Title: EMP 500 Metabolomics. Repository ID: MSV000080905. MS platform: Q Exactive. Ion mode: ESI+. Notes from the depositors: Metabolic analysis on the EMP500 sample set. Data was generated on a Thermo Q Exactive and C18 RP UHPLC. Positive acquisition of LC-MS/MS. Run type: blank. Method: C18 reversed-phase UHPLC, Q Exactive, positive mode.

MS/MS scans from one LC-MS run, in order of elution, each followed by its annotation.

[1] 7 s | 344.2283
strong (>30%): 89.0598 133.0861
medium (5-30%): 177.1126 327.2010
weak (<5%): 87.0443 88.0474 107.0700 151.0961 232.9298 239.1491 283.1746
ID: C14H30O8, seen as [M+NH4]+; assigned to heptaethylene glycol, OCCOCCOCCOCCOCCOCCOCCO. Estimated probability 0.96.
Possible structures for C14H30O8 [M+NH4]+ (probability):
heptaethylene glycol, OCCOCCOCCOCCOCCOCCOCCO: 0.96
not listed: 0.04
Peak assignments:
87.0443 C4H7O2+
89.0598 C4H9O2+ (*CCOCCO)
133.0861 C6H13O3+ (*CCOCCOCCO)
177.1126 C8H17O4+ (*CCOCCOCCOCCO)
283.1746 C12H27O7+ (*OCCOCCOCCOCCOCCOCCO)
327.2010 C14H31O8+ (NH3 lost)

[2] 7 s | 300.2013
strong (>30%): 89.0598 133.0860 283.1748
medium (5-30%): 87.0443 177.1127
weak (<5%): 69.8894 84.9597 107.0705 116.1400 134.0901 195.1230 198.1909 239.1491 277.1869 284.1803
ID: C12H26O7, seen as [M+NH4]+; assigned to Hexaethylene glycol, OCCOCCOCCOCCOCCOCCO. Estimated probability 0.95.
Possible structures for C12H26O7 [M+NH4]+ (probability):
Hexaethylene glycol, OCCOCCOCCOCCOCCOCCO: 0.95
not listed: 0.05
Peak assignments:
87.0443 C4H7O2+
89.0598 C4H9O2+ (*CCOCCO)
133.0860 C6H13O3+ (*CCOCCOCCO)
283.1748 C12H27O7+ (NH3 lost)

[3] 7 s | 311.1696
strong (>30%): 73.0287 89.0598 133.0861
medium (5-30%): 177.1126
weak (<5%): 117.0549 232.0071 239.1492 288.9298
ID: Ion C13H27O8+, likely [M+H]+ of C13H26O8; structure open. Class: Carboxylic acids and derivatives. Estimated probability 0.98.
Possible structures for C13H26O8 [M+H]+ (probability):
O=COCCOCCOCCOCCOCCOCCO: 0.58
O=C(O)CCOCCOCCOCCOCCOCCO: 0.03
not listed: 0.39
Peak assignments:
73.0287 C3H5O2+
89.0598 C4H9O2+
133.0861 C6H13O3+ (C7H14O5 lost)
177.1126 C8H17O4+ (C5H10O4 lost)

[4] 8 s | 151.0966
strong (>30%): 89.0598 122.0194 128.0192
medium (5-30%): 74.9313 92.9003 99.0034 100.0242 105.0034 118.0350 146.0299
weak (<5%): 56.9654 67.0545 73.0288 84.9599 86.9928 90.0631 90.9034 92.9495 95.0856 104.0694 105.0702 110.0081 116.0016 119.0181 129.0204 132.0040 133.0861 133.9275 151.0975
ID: Ion C6H15O4+, likely [M+H]+ of C6H14O4; structure open. Estimated probability 0.96.
Possible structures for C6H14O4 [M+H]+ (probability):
Triethylene glycol, OCCOCCOCCO: 0.56
not listed: 0.44
Peak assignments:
89.0598 C4H9O2+ (C2H6O2 lost)
151.0975 C6H15O4+ (precursor)

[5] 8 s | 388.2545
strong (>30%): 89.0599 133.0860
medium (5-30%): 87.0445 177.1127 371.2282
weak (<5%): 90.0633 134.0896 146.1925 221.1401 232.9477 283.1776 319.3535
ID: C16H34O9, seen as [M+NH4]+; assigned to Octaethylene glycol, OCCOCCOCCOCCOCCOCCOCCOCCO. Class: Organooxygen compounds. Estimated probability 0.90.
Possible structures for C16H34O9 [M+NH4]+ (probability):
Octaethylene glycol, OCCOCCOCCOCCOCCOCCOCCOCCO: 0.90
not listed: 0.10
Peak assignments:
87.0445 C4H7O2+
89.0599 C4H9O2+ (*CCOCCO)
133.0860 C6H13O3+ (*CCOCCOCCO)
177.1127 C8H17O4+ (*CCOCCOCCOCCO)
371.2282 C16H35O9+ (NH3 lost)

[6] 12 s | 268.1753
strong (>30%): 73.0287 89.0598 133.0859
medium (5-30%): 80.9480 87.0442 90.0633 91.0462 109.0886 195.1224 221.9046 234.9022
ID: Ion C11H26NO6+, likely [M+NH4]+ of C11H22O6; structure open. Estimated probability 0.97.
Possible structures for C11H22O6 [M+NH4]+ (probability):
CCOCCOCCOCCOCCOC=O (in silico): 0.10
3-[2-[2-[2-(2-hydroxyethoxy)ethoxy]ethoxy]ethoxy]propanal, O=CCCOCCOCCOCCOCCO: 0.09
2-[2-[2-[2-(oxiran-2-ylmethoxy)ethoxy]ethoxy]ethoxy]ethanol, OCCOCCOCCOCCOCC1CO1: 0.04
not listed: 0.77
Peak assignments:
73.0287 C3H5O2+ (C8H21NO4 lost)
87.0442 C4H7O2+ (C7H19NO4 lost)
89.0598 C4H9O2+ (C7H17NO4 lost)
133.0859 C6H13O3+ (C5H13NO3 lost)
195.1224 C8H19O5+ (C3H7NO lost)

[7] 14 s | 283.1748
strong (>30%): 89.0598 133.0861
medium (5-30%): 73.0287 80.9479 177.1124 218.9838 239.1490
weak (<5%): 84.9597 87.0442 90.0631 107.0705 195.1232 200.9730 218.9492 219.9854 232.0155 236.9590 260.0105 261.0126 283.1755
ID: [M+H]+, C12H26O7, C(COCCOCCO)OCCOCCOCCO, Hexaethylene glycol [level 2].
Peak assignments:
87.0442 C4H7O2+ (C8H20O5 lost)
89.0598 C4H9O2+ (*CCOCCO)
133.0861 C6H13O3+ (*CCOCCOCCO)
177.1124 C8H17O4+ (*CCOCCOCCOCCO)
195.1232 C8H19O5+ (*OCCOCCOCCOCCO)
239.1490 C10H23O6+ (C2H4O lost)
283.1755 C12H27O7+ (precursor)

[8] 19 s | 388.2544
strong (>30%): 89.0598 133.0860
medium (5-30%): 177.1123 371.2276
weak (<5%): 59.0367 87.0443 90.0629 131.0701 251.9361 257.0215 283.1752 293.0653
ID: C16H34O9, seen as [M+NH4]+; assigned to Octaethylene glycol, OCCOCCOCCOCCOCCOCCOCCOCCO. Class: Organooxygen compounds. Estimated probability 0.90.
Possible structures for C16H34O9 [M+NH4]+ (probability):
Octaethylene glycol, OCCOCCOCCOCCOCCOCCOCCOCCO: 0.90
not listed: 0.10
Peak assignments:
89.0598 C4H9O2+ (*CCOCCO)
133.0860 C6H13O3+ (*CCOCCOCCO)
177.1123 C8H17O4+ (*CCOCCOCCOCCO)
371.2276 C16H35O9+ (NH3 lost)

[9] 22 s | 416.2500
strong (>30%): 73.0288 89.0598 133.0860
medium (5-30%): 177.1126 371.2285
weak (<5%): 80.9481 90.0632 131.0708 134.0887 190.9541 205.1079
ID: Ion C17H38NO10+, likely [M+NH4]+ of C17H34O10; structure open. Class: Carboxylic acids and derivatives. Estimated probability 0.90.
Possible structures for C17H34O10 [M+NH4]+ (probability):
O=COCCOCCOCCOCCOCCOCCOCCOCCO (in silico): 0.21
not listed: 0.79
Peak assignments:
73.0288 C3H5O2+
89.0598 C4H9O2+
133.0860 C6H13O3+
177.1126 C8H17O4+
371.2285 C16H35O9+ (CH3NO lost)

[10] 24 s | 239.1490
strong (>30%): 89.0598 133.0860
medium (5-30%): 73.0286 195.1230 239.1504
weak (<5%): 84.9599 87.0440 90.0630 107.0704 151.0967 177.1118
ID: Ion formula C10H23O6+; adduct and structure open. Class: Organooxygen compounds. Possibly formed in the source. Estimated probability 1.00.
Peak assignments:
73.0286 C3H5O2+ (C7H18O4 lost)
89.0598 C4H9O2+ (C6H14O4 lost)
133.0860 C6H13O3+ (C4H10O3 lost)
177.1118 C8H17O4+ (C2H6O2 lost)
195.1230 C8H19O5+ (C2H4O lost)
239.1504 C10H23O6+ (precursor)

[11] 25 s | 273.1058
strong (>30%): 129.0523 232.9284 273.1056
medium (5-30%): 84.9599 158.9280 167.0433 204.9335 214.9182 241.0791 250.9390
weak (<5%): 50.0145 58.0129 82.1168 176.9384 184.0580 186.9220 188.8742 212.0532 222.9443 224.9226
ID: No annotation.

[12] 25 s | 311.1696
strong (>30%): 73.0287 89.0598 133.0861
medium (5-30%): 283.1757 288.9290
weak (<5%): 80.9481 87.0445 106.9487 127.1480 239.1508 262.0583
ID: Ion C13H27O8+, likely [M+H]+ of C13H26O8; structure open. Class: Carboxylic acids and derivatives. Estimated probability 0.98.
Possible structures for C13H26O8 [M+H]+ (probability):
O=COCCOCCOCCOCCOCCOCCO: 0.58
O=C(O)CCOCCOCCOCCOCCOCCO: 0.03
not listed: 0.39
Peak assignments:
73.0287 C3H5O2+
87.0445 C4H7O2+
89.0598 C4H9O2+
133.0861 C6H13O3+ (C7H14O5 lost)
283.1757 C12H27O7+ (CO lost)

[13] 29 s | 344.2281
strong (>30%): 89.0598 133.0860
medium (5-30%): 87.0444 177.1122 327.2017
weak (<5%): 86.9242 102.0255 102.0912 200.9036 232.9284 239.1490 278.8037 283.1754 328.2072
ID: C14H30O8, seen as [M+NH4]+; assigned to heptaethylene glycol, OCCOCCOCCOCCOCCOCCOCCO. Estimated probability 0.96.
Possible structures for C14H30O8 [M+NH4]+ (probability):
heptaethylene glycol, OCCOCCOCCOCCOCCOCCOCCO: 0.96
not listed: 0.04
Peak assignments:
87.0444 C4H7O2+
89.0598 C4H9O2+ (*CCOCCO)
133.0860 C6H13O3+ (*CCOCCOCCO)
177.1122 C8H17O4+ (*CCOCCOCCOCCO)
327.2017 C14H31O8+ (NH3 lost)

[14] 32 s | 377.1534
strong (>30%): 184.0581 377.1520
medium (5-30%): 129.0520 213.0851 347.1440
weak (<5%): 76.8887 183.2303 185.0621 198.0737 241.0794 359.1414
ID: Unassigned.

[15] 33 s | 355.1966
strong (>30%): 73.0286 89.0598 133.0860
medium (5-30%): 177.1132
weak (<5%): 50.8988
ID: Ion C15H31O9+, likely [M+H]+ of C15H30O9; structure open. Class: Carboxylic acids and derivatives. Estimated probability 0.98.
Possible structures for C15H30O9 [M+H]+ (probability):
O=COCCOCCOCCOCCOCCOCCOCCO (in silico): 0.22
not listed: 0.78
Peak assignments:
73.0286 C3H5O2+
89.0598 C4H9O2+
133.0860 C6H13O3+
177.1132 C8H17O4+ (C7H14O5 lost)

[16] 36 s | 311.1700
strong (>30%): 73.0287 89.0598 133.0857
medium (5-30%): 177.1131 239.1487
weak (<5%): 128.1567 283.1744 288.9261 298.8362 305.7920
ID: Ion C13H27O8+, likely [M+H]+ of C13H26O8; structure open. Class: Carboxylic acids and derivatives. Estimated probability 0.98.
Possible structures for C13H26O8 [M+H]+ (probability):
O=COCCOCCOCCOCCOCCOCCO: 0.58
O=C(O)CCOCCOCCOCCOCCOCCO: 0.03
not listed: 0.39
Peak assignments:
73.0287 C3H5O2+
89.0598 C4H9O2+
133.0857 C6H13O3+ (C7H14O5 lost)
177.1131 C8H17O4+ (C5H10O4 lost)
239.1487 C10H23O6+ (C3H4O2 lost)
283.1744 C12H27O7+ (CO lost)

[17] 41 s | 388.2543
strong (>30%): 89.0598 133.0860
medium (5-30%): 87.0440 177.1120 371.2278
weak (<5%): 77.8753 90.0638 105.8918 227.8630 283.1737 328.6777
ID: C16H34O9, seen as [M+NH4]+; assigned to Octaethylene glycol, OCCOCCOCCOCCOCCOCCOCCOCCO. Class: Organooxygen compounds. Estimated probability 0.90.
Possible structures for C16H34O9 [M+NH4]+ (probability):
Octaethylene glycol, OCCOCCOCCOCCOCCOCCOCCOCCO: 0.90
not listed: 0.10
Peak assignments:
87.0440 C4H7O2+
89.0598 C4H9O2+ (*CCOCCO)
133.0860 C6H13O3+ (*CCOCCOCCO)
177.1120 C8H17O4+ (*CCOCCOCCOCCO)
371.2278 C16H35O9+ (NH3 lost)

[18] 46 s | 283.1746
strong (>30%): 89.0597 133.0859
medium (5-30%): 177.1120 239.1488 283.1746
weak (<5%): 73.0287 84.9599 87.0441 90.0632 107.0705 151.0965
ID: Putatively Hexaethylene glycol (C12H26O7, [M+H]+): OCCOCCOCCOCCOCCOCCO.
Peak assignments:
87.0441 C4H7O2+ (C8H20O5 lost)
89.0597 C4H9O2+ (*CCOCCO)
133.0859 C6H13O3+ (*CCOCCOCCO)
151.0965 C6H15O4+ (*OCCOCCOCCO)
177.1120 C8H17O4+ (*CCOCCOCCOCCO)
239.1488 C10H23O6+ (C2H4O lost)
283.1746 C12H27O7+ (precursor)
